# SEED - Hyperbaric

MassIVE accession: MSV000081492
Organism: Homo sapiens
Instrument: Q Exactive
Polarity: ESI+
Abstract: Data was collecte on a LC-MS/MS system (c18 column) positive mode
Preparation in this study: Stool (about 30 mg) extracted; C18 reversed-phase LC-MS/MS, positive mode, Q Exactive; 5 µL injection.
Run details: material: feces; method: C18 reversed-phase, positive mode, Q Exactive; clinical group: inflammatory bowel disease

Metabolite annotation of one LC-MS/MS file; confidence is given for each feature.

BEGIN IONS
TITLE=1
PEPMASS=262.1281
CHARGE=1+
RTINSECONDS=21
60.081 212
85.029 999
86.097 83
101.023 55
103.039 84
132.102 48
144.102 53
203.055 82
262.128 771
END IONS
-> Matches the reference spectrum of CAR 4:1;O2: C11H19NO6, ion [M+H]+. Only the carbons, unsaturation and extra oxygens of the chain are known. Belongs to acylcarnitine.
Annotated peaks: 60.081 = C3H10N+ | 85.029 = C4H5O2+ loss of C7H15NO4 | 101.023 = C4H5O3+ loss of C7H15NO3 | 103.039 = C4H7O3+ loss of C7H13NO3 | 144.102 = C7H14NO2+ loss of C4H6O4 | 203.055 = C8H11O6+ loss of C3H9N | 262.128 = C11H20NO6+ (precursor)

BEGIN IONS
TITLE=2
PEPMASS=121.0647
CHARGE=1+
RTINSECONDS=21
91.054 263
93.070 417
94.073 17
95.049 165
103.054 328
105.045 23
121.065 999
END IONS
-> The ion is C8H9O+.
Annotated peaks: 91.054 = C7H7+ loss of CH2O | 93.070 = C7H9+ loss of CO | 95.049 = C6H7O+ loss of C2H2 | 103.054 = C8H7+ loss of H2O | 121.065 = C8H9O+ (precursor)

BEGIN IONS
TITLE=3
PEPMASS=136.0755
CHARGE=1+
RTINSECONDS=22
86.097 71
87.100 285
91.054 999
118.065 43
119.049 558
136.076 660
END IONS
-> The ion is C8H10NO+. May be an in-source fragment.
Annotated peaks: 91.054 = C7H7+ loss of CH3NO | 118.065 = C8H8N+ loss of H2O | 119.049 = C8H7O+ loss of NH3 | 136.076 = C8H10NO+ (precursor)

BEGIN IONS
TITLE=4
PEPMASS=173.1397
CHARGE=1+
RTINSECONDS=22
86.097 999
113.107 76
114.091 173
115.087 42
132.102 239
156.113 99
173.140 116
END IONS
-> Ion C7H17N4O+, likely [M+H]+ of C7H16N4O; structure open.
Annotated peaks: 86.097 = C5H12N+ loss of C2H5N3O | 113.107 = C6H13N2+ loss of CH4N2O | 114.091 = C6H12NO+ loss of CH5N3 | 115.087 = C5H11N2O+ loss of C2H6N2 | 156.113 = C7H14N3O+ loss of NH3 | 173.140 = C7H17N4O+ (precursor)

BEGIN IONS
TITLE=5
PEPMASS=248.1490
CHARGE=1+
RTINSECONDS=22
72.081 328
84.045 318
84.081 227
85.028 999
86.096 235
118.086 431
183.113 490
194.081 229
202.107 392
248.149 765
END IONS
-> Level 3: CAR 4:0;O | C11H21NO5 | [M+H]+. The places of the oxygens and of any double bond are not determined.
Annotated peaks: 72.081 = C4H10N+ loss of C7H12O5 | 84.045 = C4H6NO+ loss of C7H16O4 | 84.081 = C5H10N+ loss of C6H12O5 | 85.028 = C4H5O2+ loss of C7H17NO3 | 86.096 = C5H12N+ loss of C6H10O5 | 118.086 = C5H12NO2+ loss of C6H10O3 | 202.107 = C9H16NO4+ loss of C2H6O | 248.149 = C11H22NO5+ (precursor)

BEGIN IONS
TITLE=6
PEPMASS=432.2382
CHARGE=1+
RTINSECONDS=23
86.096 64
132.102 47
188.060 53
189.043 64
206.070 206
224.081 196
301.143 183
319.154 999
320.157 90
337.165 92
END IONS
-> Not annotated.

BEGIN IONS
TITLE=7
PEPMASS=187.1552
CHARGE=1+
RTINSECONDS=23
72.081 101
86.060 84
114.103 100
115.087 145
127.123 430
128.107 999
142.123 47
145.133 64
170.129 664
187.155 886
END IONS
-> Ion C8H19N4O+, likely [M+H]+ of C8H18N4O; structure open. Likely class: Carboxylic acids and derivatives.
Annotated peaks: 72.081 = C4H10N+ loss of C4H9N3O | 86.060 = C4H8NO+ loss of C4H11N3 | 114.103 = C5H12N3+ loss of C3H7NO | 115.087 = C5H11N2O+ loss of C3H8N2 | 127.123 = C7H15N2+ loss of CH4N2O | 128.107 = C7H14NO+ loss of CH5N3 | 145.133 = C7H17N2O+ loss of CH2N2 | 170.129 = C8H16N3O+ loss of NH3 | 187.155 = C8H19N4O+ (precursor)
Structure candidates for C8H18N4O [M+H]+, most likely first: C3:0 Agmatine, CCC(=O)NCCCCNC(=N)N (0.38) | CC(=O)CNCCCCNC(=N)N (0.12) | CCC(=O)NC(=N)NCCCCN (in silico) (0.04) | not listed (0.46)

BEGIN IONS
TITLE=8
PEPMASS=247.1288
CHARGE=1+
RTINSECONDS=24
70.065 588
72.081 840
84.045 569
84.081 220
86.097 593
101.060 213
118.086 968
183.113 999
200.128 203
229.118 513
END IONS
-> Ion C10H19N2O5+, likely [M+H]+ of C10H18N2O5; structure open. Likely class: Carboxylic acids and derivatives.
Annotated peaks: 70.065 = C4H8N+ loss of C6H11NO5 | 72.081 = C4H10N+ loss of C6H9NO5 | 84.045 = C4H6NO+ loss of C6H13NO4 | 84.081 = C5H10N+ loss of C5H9NO5 | 86.097 = C5H12N+ loss of C5H7NO5 | 101.060 = C5H9O2+ loss of C5H10N2O3 | 118.086 = C5H12NO2+ loss of C5H7NO3 | 183.113 = C9H15N2O2+ loss of CH2O2 + H2O | 229.118 = C10H17N2O4+ loss of H2O
Structure candidates for C10H18N2O5 [M+H]+, most likely first: H-glu-val-oh, CC(C)C(NC(=O)C(N)CCC(=O)O)C(=O)O (0.46) | gamma-glutamylvaline, CC(C)C(NC(=O)CCC(N)C(=O)O)C(=O)O (0.06) | not listed (0.48)

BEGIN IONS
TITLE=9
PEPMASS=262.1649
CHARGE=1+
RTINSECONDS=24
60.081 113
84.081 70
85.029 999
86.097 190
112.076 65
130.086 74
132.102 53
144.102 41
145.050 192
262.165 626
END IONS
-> Lipid: CAR 5:0;O (C12H23NO5, [M+H]+).
Annotated peaks: 60.081 = C3H10N+ | 84.081 = C5H10N+ loss of C7H14O5 | 85.029 = C4H5O2+ loss of C8H19NO3 | 86.097 = C5H12N+ loss of C7H12O5 | 112.076 = C6H10NO+ loss of C6H14O4 | 130.086 = C6H12NO2+ loss of C6H12O3 | 132.102 = C6H14NO2+ loss of C6H10O3 | 144.102 = C7H14NO2+ loss of C5H10O3 | 145.050 = C6H9O4+ loss of C6H15NO | 262.165 = C12H24NO5+ (precursor)

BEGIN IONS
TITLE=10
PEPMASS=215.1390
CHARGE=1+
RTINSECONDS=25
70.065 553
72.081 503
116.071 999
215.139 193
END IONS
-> [M+H]+, C10H18N2O3, NC(C(=O)N1CCCC1C(=O)O)C(C)C, Valylproline [level 2]. Compound class: Organic acids and derivatives / Carboxylic acids and derivatives.
Annotated peaks: 70.065 = C4H8N+ pyrrolinium (proline/pyrrolidine immonium) | 72.081 = C4H10N+ valine immonium | 116.071 = C5H10NO2+ loss of C5H9NO | 215.139 = C10H19N2O3+ (precursor)

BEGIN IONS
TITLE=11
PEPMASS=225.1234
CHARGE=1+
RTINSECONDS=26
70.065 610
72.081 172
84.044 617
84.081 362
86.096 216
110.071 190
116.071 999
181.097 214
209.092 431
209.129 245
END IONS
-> The ion is C11H17N2O3+. Likely class: Carboxylic acids and derivatives.
Annotated peaks: 70.065 = C4H8N+ loss of C7H9NO3 | 72.081 = C4H10N+ loss of C7H7NO3 | 84.044 = C4H6NO+ loss of C7H11NO2 | 84.081 = C5H10N+ loss of C6H7NO3 | 86.096 = C5H12N+ loss of C6H5NO3 | 116.071 = C5H10NO2+ loss of C6H7NO | 181.097 = C9H13N2O2+ loss of C2H4O | 209.092 = C10H13N2O3+ loss of CH4

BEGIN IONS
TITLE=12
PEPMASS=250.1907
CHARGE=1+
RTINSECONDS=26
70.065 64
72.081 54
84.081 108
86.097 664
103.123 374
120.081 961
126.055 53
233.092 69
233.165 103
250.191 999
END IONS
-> Ion C14H24N3O+, likely [M+H]+ of C14H23N3O; structure open. Likely class: Carboxylic acids and derivatives.
Annotated peaks: 70.065 = C4H8N+ loss of C10H16N2O | 72.081 = C4H10N+ loss of C10H14N2O | 84.081 = C5H10N+ loss of C9H14N2O | 86.097 = C5H12N+ loss of C9H12N2O | 103.123 = C5H15N2+ loss of C9H9NO | 120.081 = C8H10N+ loss of C6H14N2O | 233.165 = C14H21N2O+ loss of NH3 | 250.191 = C14H24N3O+ (precursor)
Structure candidates for C14H23N3O [M+H]+, most likely first: 2-amino-N-(5-aminopentyl)-3-phenylpropanamide, NCCCCCNC(=O)C(N)Cc1ccccc1 (in silico) (0.22) | not listed (0.78)

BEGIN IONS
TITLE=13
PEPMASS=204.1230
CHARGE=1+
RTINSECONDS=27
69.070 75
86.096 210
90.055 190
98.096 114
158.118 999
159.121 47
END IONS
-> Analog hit: 2-methyl-2-(piperidin-1-yl)propanoic acid | CC(C)(C(=O)O)N1CCCCC1 | [M+H]+ | delta +31.9898 | +O2. That gives C9H17NO4 ([M+H]+). Reads as two more oxygens. Treat the relationship as a lead only.
Annotated peaks: 69.070 = C5H9+ loss of C4H9NO4 | 86.096 = C5H12N+ loss of C4H6O4 | 90.055 = C3H8NO2+ loss of C6H10O2 | 158.118 = C8H16NO2+ loss of CH2O2

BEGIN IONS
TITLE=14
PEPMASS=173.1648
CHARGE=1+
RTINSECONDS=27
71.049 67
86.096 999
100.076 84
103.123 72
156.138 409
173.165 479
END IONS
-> Ion C9H21N2O+, likely [M+H]+ of C9H20N2O; structure open. Likely class: Carboximidic acids and derivatives.
Annotated peaks: 71.049 = C4H7O+ loss of C5H14N2 | 86.096 = C5H12N+ loss of C4H9NO | 100.076 = C5H10NO+ loss of C4H11N | 103.123 = C5H15N2+ loss of C4H6O | 156.138 = C9H18NO+ loss of NH3 | 173.165 = C9H21N2O+ (precursor)
Structure candidates for C9H20N2O [M+H]+, most likely first: N-(5-aminopentyl)butanamide, CCCC(=O)NCCCCCN (in silico) (0.11) | N-(5-aminopentyl)-2-methylpropanamide, CC(C)C(=O)NCCCCCN (0.05) | not listed (0.84)

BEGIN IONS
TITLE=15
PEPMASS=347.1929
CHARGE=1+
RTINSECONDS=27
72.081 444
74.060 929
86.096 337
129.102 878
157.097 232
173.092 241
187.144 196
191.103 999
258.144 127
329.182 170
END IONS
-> Ion C14H27N4O6+, likely [M+H]+ of C14H26N4O6; structure open.
Annotated peaks: 72.081 = C4H10N+ | 74.060 = C3H8NO+ | 86.096 = C5H12N+ | 129.102 = C6H13N2O+ | 157.097 = C7H13N2O2+ loss of C7H14N2O4 | 173.092 = C7H13N2O3+ loss of C7H14N2O3 | 187.144 = C9H19N2O2+ loss of C5H8N2O4 | 191.103 = C7H15N2O4+ loss of C7H12N2O2 | 258.144 = C11H20N3O4+ loss of C3H7NO2 | 329.182 = C14H25N4O5+ loss of H2O
Structure candidates for C14H26N4O6 [M+H]+, most likely first: CC(NC(=O)C(NC(=O)CN)C(C)C)C(=O)NC(C(=O)O)C(C)O (in silico) (0.06) | CC(NC(=O)C(NC(=O)C(NC(=O)CN)C(C)C)C(C)O)C(=O)O (in silico) (0.05) | not listed (0.89)

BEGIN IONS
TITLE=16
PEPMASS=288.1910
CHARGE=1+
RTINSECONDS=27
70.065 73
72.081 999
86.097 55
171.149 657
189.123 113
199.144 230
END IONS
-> Ion C13H26N3O4+, likely [M+H]+ of C13H25N3O4; structure open. Likely class: Polypeptides.
Annotated peaks: 70.065 = C4H8N+ | 72.081 = C4H10N+ | 86.097 = C5H12N+ | 171.149 = C9H19N2O+ loss of C4H7NO3 | 189.123 = C8H17N2O3+ loss of C5H9NO | 199.144 = C10H19N2O2+ loss of C3H7NO2
Structure candidates for C13H25N3O4 [M+H]+, most likely first: Val-Val-Ala, CC(NC(=O)C(NC(=O)C(N)C(C)C)C(C)C)C(=O)O (0.27) | Val-Ala-Val, CC(NC(=O)C(N)C(C)C)C(=O)NC(C(=O)O)C(C)C (0.07) | not listed (0.66)

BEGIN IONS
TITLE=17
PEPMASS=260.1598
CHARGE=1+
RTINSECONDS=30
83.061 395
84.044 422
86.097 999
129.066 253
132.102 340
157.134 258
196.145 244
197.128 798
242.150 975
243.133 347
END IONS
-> Ion C11H22N3O4+, likely [M+H]+ of C11H21N3O4; structure open. Likely class: Carboxylic acids and derivatives.
Annotated peaks: 83.061 = C4H7N2+ loss of C7H15NO4 | 84.044 = C4H6NO+ loss of C7H16N2O3 | 86.097 = C5H12N+ loss of C6H10N2O4 | 129.066 = C5H9N2O2+ loss of C6H13NO2 | 132.102 = C6H14NO2+ loss of C5H8N2O2 | 157.134 = C8H17N2O+ loss of C3H5NO3 | 196.145 = C10H18N3O+ loss of CH2O2 + H2O | 197.128 = C10H17N2O2+ loss of CH5NO2 | 242.150 = C11H20N3O3+ loss of H2O | 243.133 = C11H19N2O4+ loss of NH3
Structure candidates for C11H21N3O4 [M+H]+, most likely first: Gln-Ile, CCC(C)C(NC(=O)C(N)CCC(N)=O)C(=O)O (0.10) | Gln-Leu, CC(C)CC(NC(=O)C(N)CCC(N)=O)C(=O)O (0.06) | not listed (0.84)

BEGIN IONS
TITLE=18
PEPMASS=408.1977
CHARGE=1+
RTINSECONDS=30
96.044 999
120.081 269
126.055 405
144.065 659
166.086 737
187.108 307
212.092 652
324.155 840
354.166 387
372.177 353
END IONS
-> Ion C16H30N3O9+, likely [M+H]+ of C16H29N3O9; structure open.
Annotated peaks: 96.044 = C5H6NO+ | 120.081 = C8H10N+ | 126.055 = C6H8NO2+ | 144.065 = C6H10NO3+ | 166.086 = C9H12NO2+ | 187.108 = C8H15N2O3+ | 212.092 = C10H14NO4+ loss of C6H16N2O5 | 324.155 = C15H22N3O5+ loss of CH8O4 | 354.166 = C16H24N3O6+ loss of 3 H2O | 372.177 = C16H26N3O7+ loss of 2 H2O

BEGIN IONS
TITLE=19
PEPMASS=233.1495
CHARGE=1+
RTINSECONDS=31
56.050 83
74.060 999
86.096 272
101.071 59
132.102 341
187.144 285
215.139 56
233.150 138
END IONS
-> The ion is C10H21N2O4+. Likely class: Carboxylic acids and derivatives.
Annotated peaks: 56.050 = C3H6N+ loss of C7H15NO4 | 74.060 = C3H8NO+ loss of C7H13NO3 | 86.096 = C5H12N+ loss of C5H9NO4 | 101.071 = C4H9N2O+ loss of C6H12O3 | 132.102 = C6H14NO2+ loss of C4H7NO2 | 187.144 = C9H19N2O2+ loss of CH2O2 | 215.139 = C10H19N2O3+ loss of H2O | 233.150 = C10H21N2O4+ (precursor)

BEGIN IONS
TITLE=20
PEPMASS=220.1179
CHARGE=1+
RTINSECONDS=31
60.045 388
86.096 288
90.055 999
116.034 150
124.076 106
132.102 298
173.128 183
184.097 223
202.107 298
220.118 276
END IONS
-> C9H17NO5, [M+H]+: pantothenic acid or an isomer (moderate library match). C(=O)(NCCC(=O)O)C(O)C(C)(C)CO. Class: Organooxygen compounds.
Annotated peaks: 86.096 = C5H12N+ loss of C4H6O5 | 90.055 = C3H8NO2+ loss of C6H10O3 | 116.034 = C4H6NO3+ loss of C5H12O2 | 124.076 = C7H10NO+ loss of C2H8O4 | 184.097 = C9H14NO3+ loss of 2 H2O | 202.107 = C9H16NO4+ loss of H2O | 220.118 = C9H18NO5+ (precursor)

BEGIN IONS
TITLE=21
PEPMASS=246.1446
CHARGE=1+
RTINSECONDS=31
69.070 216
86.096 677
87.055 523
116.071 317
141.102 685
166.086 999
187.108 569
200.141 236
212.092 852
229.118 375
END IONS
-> The ion is C10H20N3O4+. Likely class: Carboxylic acids and derivatives.
Annotated peaks: 69.070 = C5H9+ loss of C5H11N3O4 | 86.096 = C5H12N+ loss of C5H8N2O4 | 87.055 = C3H7N2O+ loss of C7H13NO3 | 116.071 = C5H10NO2+ loss of C5H10N2O2 | 141.102 = C7H13N2O+ loss of C3H7NO3 | 166.086 = C9H12NO2+ loss of CH8N2O2 | 187.108 = C8H15N2O3+ loss of C2H5NO | 229.118 = C10H17N2O4+ loss of NH3

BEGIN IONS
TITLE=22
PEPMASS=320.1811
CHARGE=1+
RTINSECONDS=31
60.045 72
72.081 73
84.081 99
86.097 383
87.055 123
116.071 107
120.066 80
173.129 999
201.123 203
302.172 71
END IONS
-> Ion C13H26N3O6+, likely [M+H]+ of C13H25N3O6; structure open.
Annotated peaks: 60.045 = C2H6NO+ | 72.081 = C4H10N+ | 84.081 = C5H10N+ | 86.097 = C5H12N+ | 87.055 = C3H7N2O+ | 116.071 = C5H10NO2+ | 120.066 = C4H10NO3+ | 173.129 = C8H17N2O2+ loss of C5H9NO4 | 201.123 = C9H17N2O3+ loss of C4H9NO3 | 302.172 = C13H24N3O5+ loss of H2O
Structure candidates for C13H25N3O6 [M+H]+, most likely first: Ser-Leu-Thr, CC(C)CC(NC(=O)C(N)CO)C(=O)NC(C(=O)O)C(C)O (0.30) | Ser-Ile-Thr, CCC(C)C(NC(=O)C(N)CO)C(=O)NC(C(=O)O)C(C)O (0.12) | not listed (0.58)

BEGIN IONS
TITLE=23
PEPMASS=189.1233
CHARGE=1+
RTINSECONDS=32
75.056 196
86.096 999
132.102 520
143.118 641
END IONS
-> Ion C8H17N2O3+, likely [M+H]+ of C8H16N2O3; structure open. Likely class: Carboxylic acids and derivatives.
Annotated peaks: 75.056 = C2H7N2O+ loss of C6H10O2 | 86.096 = C5H12N+ loss of C3H5NO3 | 132.102 = C6H14NO2+ loss of C2H3NO | 143.118 = C7H15N2O+ loss of CH2O2
Structure candidates for C8H16N2O3 [M+H]+, most likely first: Gly-Ile, CCC(C)C(NC(=O)CN)C(=O)O (0.08) | Gly-Leu, CC(C)CC(NC(=O)CN)C(=O)O (0.08) | not listed (0.84)

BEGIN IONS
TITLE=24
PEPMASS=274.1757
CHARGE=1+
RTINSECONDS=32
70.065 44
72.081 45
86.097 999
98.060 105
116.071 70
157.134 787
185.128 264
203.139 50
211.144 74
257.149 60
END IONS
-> Ion C12H24N3O4+, likely [M+H]+ of C12H23N3O4; structure open. Likely class: Polypeptides.
Annotated peaks: 70.065 = C4H8N+ | 72.081 = C4H10N+ | 86.097 = C5H12N+ loss of C7H12N2O4 | 98.060 = C5H8NO+ loss of C7H16N2O3 | 116.071 = C5H10NO2+ loss of C7H14N2O2 | 157.134 = C8H17N2O+ loss of C4H7NO3 | 185.128 = C9H17N2O2+ loss of C3H7NO2 | 203.139 = C9H19N2O3+ loss of C3H5NO | 211.144 = C11H19N2O2+ loss of CH5NO2 | 257.149 = C12H21N2O4+ loss of NH3
Structure candidates for C12H23N3O4 [M+H]+, most likely first: Ile-Ala-Ala, CCC(C)C(N)C(=O)NC(C)C(=O)NC(C)C(=O)O (0.15) | Leu-Ala-Ala, CC(C)CC(N)C(=O)NC(C)C(=O)NC(C)C(=O)O (0.11) | not listed (0.74)

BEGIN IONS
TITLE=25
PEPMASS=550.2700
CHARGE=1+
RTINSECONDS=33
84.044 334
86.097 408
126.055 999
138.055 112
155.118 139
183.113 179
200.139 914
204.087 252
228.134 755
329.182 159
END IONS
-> Ion C22H40N5O11+, likely [M+H]+ of C22H39N5O11; structure open.
Annotated peaks: 84.044 = C4H6NO+ | 86.097 = C5H12N+ | 126.055 = C6H8NO2+ | 138.055 = C7H8NO2+ | 155.118 = C8H15N2O+ | 183.113 = C9H15N2O2+ | 200.139 = C9H18N3O2+ | 204.087 = C8H14NO5+ | 228.134 = C10H18N3O3+ | 329.182 = C14H25N4O5+
Structure candidates for C22H39N5O11 [M+H]+, most likely first: CCC(C)C(NC(=O)C(N)CC(=O)NC1OC(CO)C(O)C(O)C1NC(C)=O)C(=O)NC(C(=O)O)C(C)O (in silico) (0.08) | CCC(C)C(NC(=O)C(N)CC(N)=O)C(=O)NC(C(=O)O)C(C)OC1OC(CO)C(O)C(O)C1NC(C)=O (in silico) (0.03) | not listed (0.89)

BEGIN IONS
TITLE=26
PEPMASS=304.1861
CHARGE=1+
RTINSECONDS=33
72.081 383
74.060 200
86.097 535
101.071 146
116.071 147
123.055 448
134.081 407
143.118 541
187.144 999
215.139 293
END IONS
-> Ion C13H26N3O5+, likely [M+H]+ of C13H25N3O5; structure open.
Annotated peaks: 72.081 = C4H10N+ | 74.060 = C3H8NO+ | 86.097 = C5H12N+ | 101.071 = C4H9N2O+ | 116.071 = C5H10NO2+ loss of C8H16N2O3 | 123.055 = C6H7N2O+ loss of C7H19NO4 | 134.081 = C5H12NO3+ loss of C8H14N2O2 | 143.118 = C7H15N2O+ loss of C6H11NO4 | 187.144 = C9H19N2O2+ loss of C4H7NO3 | 215.139 = C10H19N2O3+ loss of C3H7NO2

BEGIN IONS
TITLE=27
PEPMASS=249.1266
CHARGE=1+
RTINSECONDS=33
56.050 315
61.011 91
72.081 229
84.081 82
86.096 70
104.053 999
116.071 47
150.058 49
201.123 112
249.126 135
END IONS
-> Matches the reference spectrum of met-val. Formula C10H20N2O3S, ion [M+H]+, structure CSCCC(N)C(=O)NC(C(=O)O)C(C)C. A positional isomer or stereoisomer could give the same spectrum. Compound class: Organic acids and derivatives > Carboxylic acids and derivatives.
Annotated peaks: 56.050 = C3H6N+ loss of C7H15NO3S | 61.011 = C2H5S+ loss of C8H16N2O3 | 72.081 = C4H10N+ valine immonium | 84.081 = C5H10N+ loss of C5H11NO3S | 86.096 = C5H12N+ loss of C5H9NO3S | 104.053 = C4H10NS+ loss of C6H11NO3 | 116.071 = C5H10NO2+ loss of C5H11NOS | 201.123 = C9H17N2O3+ loss of CH4S | 249.126 = C10H21N2O3S+ (precursor)

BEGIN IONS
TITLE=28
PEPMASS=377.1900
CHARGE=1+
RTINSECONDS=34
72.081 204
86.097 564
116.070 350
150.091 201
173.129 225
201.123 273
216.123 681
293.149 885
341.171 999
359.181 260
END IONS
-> Ion C16H29N2O8+, likely [M+H]+ of C16H28N2O8; structure open. Likely class: Carboxylic acids and derivatives.
Annotated peaks: 72.081 = C4H10N+ | 86.097 = C5H12N+ | 116.070 = C5H10NO2+ | 150.091 = C9H12NO+ | 173.129 = C8H17N2O2+ | 201.123 = C9H17N2O3+ loss of C7H12O5 | 216.123 = C10H18NO4+ loss of C6H11NO4 | 293.149 = C15H21N2O4+ loss of CH8O4 | 341.171 = C16H25N2O6+ loss of 2 H2O | 359.181 = C16H27N2O7+ loss of H2O

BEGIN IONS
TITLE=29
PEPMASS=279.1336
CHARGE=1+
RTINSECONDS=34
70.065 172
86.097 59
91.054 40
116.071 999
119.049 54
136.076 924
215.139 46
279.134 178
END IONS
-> [M+H]+, C14H18N2O4, NC(Cc1ccc(O)cc1)C(=O)N1CCCC1C(=O)O, tyrosyl-proline [level 2]. Class: Carboxylic acids and derivatives.
Annotated peaks: 70.065 = C4H8N+ pyrrolinium (proline/pyrrolidine immonium) | 86.097 = C5H12N+ loss of C9H7NO4 | 91.054 = C7H7+ benzyl/tropylium | 116.071 = C5H10NO2+ loss of C9H9NO2 | 119.049 = C8H7O+ loss of C6H12N2O3 | 136.076 = C8H10NO+ tyrosine immonium | 279.134 = C14H19N2O4+ (precursor)

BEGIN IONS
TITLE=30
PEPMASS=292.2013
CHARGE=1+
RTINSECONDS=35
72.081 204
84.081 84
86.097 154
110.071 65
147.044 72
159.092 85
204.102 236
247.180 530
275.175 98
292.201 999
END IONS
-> The ion is best explained as C16H26N3O2+.
Annotated peaks: 72.081 = C4H10N+ | 84.081 = C5H10N+ | 86.097 = C5H12N+ | 110.071 = C5H8N3+ loss of C11H18O2 | 147.044 = C9H7O2+ loss of C7H19N3 | 159.092 = C10H11N2+ loss of C6H15NO2 | 204.102 = C12H14NO2+ loss of C4H12N2 | 247.180 = C15H23N2O+ loss of CH3NO | 275.175 = C16H23N2O2+ loss of NH3 | 292.201 = C16H26N3O2+ (precursor)
